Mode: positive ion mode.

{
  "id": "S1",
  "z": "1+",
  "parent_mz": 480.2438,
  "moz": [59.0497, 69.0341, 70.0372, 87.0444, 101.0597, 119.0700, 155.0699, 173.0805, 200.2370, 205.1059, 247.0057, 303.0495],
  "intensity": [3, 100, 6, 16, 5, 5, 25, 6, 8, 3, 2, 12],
  "ann": ["", "C4H5O+", "", "C4H7O2+", "C5H9O2+", "C5H11O3+", "C8H11O3+", "C8H13O4+", "C13H30N+", "", "", ""]
}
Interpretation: C21H38NO11+; most likely C21H34O11 as [M+NH4]+. No structure assigned. Likely class: Carboxylic acids and derivatives. Observed at 39.0 min.
Candidates for C21H34O11 [M+NH4]+, with the chance of each: COC(=O)CC(C)OC(=O)CC(C)OC(=O)CC(C)OC(=O)CC(C)OC(=O)CC(C)O (in silico) (0.20); not listed (0.80)

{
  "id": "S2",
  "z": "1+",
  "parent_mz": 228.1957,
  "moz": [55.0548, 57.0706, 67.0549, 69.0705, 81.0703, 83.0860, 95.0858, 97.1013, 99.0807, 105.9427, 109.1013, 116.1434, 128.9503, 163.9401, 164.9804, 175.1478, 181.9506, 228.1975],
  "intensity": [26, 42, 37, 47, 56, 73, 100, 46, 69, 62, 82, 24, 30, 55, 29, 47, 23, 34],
  "ann": ["C4H7+", "C4H9+", "C5H7+", "C5H9+", "C6H9+", "C6H11+", "C7H11+", "C7H13+", "C6H11O+", "", "C8H13+", "", "", "", "", "C13H19+", "", "precursor"]
}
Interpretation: The ion is C13H26NO2+. Observed at 39.1 min.

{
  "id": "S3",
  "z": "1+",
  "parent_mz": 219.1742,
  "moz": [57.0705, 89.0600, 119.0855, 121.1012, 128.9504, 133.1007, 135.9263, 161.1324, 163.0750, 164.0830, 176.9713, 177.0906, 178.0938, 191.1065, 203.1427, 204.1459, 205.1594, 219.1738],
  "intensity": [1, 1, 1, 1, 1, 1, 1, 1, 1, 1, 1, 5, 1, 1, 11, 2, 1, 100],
  "ann": ["C4H9+", "", "C9H11+", "C9H13+", "", "C10H13+", "", "C12H17+", "", "", "", "", "", "", "C14H19O+", "", "C14H21O+", "precursor"]
}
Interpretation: The ion is C15H23O+. Observed at 39.1 min.
Candidates for C15H22O [M+H]+, with the chance of each: 3,4,4a,8,8-pentamethyl-6,7-dihydro-5H-naphthalen-2-one, CC1=C(C)C2(C)CCCC(C)(C)C2=CC1=O (0.05); 2,2,3,4,5,6,7-heptamethyl-4H-1-benzofuran, CC1=C2OC(C)(C)C(C)=C2C(C)C(C)=C1C (0.04); Tumerone, CC(C)=CC(=O)CC(C)C1=CC=C(C)CC1 (0.03); not listed (0.88)

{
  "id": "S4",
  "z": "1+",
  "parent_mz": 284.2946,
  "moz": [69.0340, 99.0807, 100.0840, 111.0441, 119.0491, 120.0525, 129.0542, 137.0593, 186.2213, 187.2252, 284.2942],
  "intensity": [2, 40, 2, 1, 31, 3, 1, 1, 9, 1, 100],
  "ann": ["C4H5O+", "C6H11O+", "", "", "", "", "", "", "C12H28N+", "", "precursor"]
}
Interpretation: C18H38NO+; most likely C18H37NO as [M+H]+. No structure assigned. Observed at 39.1 min.

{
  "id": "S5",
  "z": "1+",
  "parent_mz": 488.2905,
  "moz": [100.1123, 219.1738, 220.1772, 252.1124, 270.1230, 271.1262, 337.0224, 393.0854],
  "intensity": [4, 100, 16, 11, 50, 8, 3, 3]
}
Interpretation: No annotation. Observed at 39.1 min.

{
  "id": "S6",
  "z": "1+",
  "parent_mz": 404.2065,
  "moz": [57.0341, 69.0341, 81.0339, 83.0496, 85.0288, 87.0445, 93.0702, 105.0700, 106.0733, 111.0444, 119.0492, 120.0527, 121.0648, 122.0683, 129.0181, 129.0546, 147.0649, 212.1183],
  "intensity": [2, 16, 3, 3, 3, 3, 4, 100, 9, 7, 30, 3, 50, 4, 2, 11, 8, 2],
  "ann": ["", "C4H5O+", "", "", "", "", "C7H9+", "C8H9+", "", "C6H7O2+", "C8H7O+", "", "C8H9O+", "", "", "C6H9O3+", "C6H11O4+", ""]
}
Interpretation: C22H30NO6+; most likely C22H26O6 as [M+NH4]+. No structure assigned. Observed at 39.1 min.
Candidates for C22H26O6 [M+NH4]+, with the chance of each: Cc1ccc(C2OC3COC(c4ccc(C)cc4)OC3C(C(O)CO)O2)cc1 (0.47); Cc1ccc(C2OCC(C(O)C(O)C3COC(c4ccc(C)cc4)O3)O2)cc1 (0.09); Cc1ccccc1C1OC2COC(c3ccccc3C)OC2C(C(O)CO)O1 (0.04); Cc1ccc(C2OCC(C3OC(c4ccc(C)cc4)OC3C(O)CO)O2)cc1 (0.03); not listed (0.37)

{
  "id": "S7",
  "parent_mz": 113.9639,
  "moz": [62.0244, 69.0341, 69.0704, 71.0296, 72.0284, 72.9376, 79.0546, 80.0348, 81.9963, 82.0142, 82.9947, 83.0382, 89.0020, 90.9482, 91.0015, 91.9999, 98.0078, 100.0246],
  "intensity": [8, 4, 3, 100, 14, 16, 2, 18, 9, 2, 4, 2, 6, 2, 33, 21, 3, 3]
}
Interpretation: Not annotated. Observed at 39.1 min.

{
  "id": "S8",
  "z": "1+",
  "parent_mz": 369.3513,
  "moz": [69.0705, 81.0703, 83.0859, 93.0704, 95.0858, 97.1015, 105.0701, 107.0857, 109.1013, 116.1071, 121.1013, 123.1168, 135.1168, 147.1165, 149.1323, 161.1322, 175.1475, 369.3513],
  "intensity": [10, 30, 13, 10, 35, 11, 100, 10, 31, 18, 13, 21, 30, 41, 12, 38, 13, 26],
  "ann": ["C5H9+", "C6H9+", "C6H11+", "C7H9+", "C7H11+", "C7H13+", "C8H9+", "C8H11+", "C8H13+", "", "C9H13+", "C9H15+", "C10H15+", "C11H15+", "C11H17+", "C12H17+", "C13H19+", "precursor"]
}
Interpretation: The ion is C27H45+. Likely class: Steroids and steroid derivatives. Observed at 39.1 min.

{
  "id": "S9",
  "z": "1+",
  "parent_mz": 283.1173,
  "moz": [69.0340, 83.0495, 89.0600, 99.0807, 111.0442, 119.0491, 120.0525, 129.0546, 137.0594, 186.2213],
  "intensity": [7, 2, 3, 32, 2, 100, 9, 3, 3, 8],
  "ann": ["C4H5O+", "", "", "C6H11O+", "", "C8H7O+", "", "", "", ""]
}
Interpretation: Formula only (level 4): C14H18O6, [M+H]+. Observed at 39.2 min.

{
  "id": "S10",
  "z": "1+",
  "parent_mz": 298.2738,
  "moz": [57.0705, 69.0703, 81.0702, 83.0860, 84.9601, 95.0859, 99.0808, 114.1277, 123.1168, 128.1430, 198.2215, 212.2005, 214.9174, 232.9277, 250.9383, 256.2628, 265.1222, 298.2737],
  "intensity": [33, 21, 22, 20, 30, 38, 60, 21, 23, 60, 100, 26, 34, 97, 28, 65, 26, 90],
  "ann": ["C4H9+", "C5H9+", "C6H9+", "C6H11+", "", "C7H11+", "C6H11O+", "C7H16N+", "C9H15+", "C8H18N+", "C13H28N+", "C13H26NO+", "", "", "", "C16H34NO+", "", "precursor"]
}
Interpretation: The ion is C18H36NO2+. Observed at 39.2 min.

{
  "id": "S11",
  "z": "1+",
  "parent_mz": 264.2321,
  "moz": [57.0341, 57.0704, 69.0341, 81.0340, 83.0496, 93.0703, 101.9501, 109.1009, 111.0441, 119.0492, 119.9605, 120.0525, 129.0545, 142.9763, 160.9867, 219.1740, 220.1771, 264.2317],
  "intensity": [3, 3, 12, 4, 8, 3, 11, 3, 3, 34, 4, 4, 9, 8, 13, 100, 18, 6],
  "ann": ["", "", "C4H5O+", "", "C5H7O+", "", "", "", "", "C8H7O+", "", "", "", "", "", "C15H23O+", "", "precursor"]
}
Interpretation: The ion is C17H30NO+. Observed at 39.2 min.

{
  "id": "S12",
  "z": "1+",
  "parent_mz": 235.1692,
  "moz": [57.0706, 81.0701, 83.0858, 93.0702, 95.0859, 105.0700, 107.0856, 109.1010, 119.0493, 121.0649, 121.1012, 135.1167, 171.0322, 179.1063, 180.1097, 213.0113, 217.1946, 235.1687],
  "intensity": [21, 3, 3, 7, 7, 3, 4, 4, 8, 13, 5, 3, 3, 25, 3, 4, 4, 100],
  "ann": ["C4H9+", "C6H9+", "C6H11+", "C7H9+", "C7H11+", "C8H9+", "C8H11+", "C8H13+", "C8H7O+", "C8H9O+", "C9H13+", "C10H15+", "", "C11H15O2+", "", "", "", "precursor"]
}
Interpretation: C15H23O2+; most likely C15H22O2 as [M+H]+. No structure assigned. Observed at 39.2 min.
Candidates for C15H22O2 [M+H]+, with the chance of each: 3,5-Ditert-butyl-4-hydroxybenzaldehyde, CC(C)(C)c1cc(C=O)cc(C(C)(C)C)c1O (0.22); 3,5-Di-tert-butylsalicylaldehyde, CC(C)(C)c1cc(C=O)c(O)c(C(C)(C)C)c1 (0.06); not listed (0.72)

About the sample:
Organism: Nelumbo nucifera
Acquired on: Q Exactive
Study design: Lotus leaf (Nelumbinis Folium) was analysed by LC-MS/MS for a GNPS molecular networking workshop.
Method: Q Exactive
Material: leaf
Study: Workshop molecular network
Accession: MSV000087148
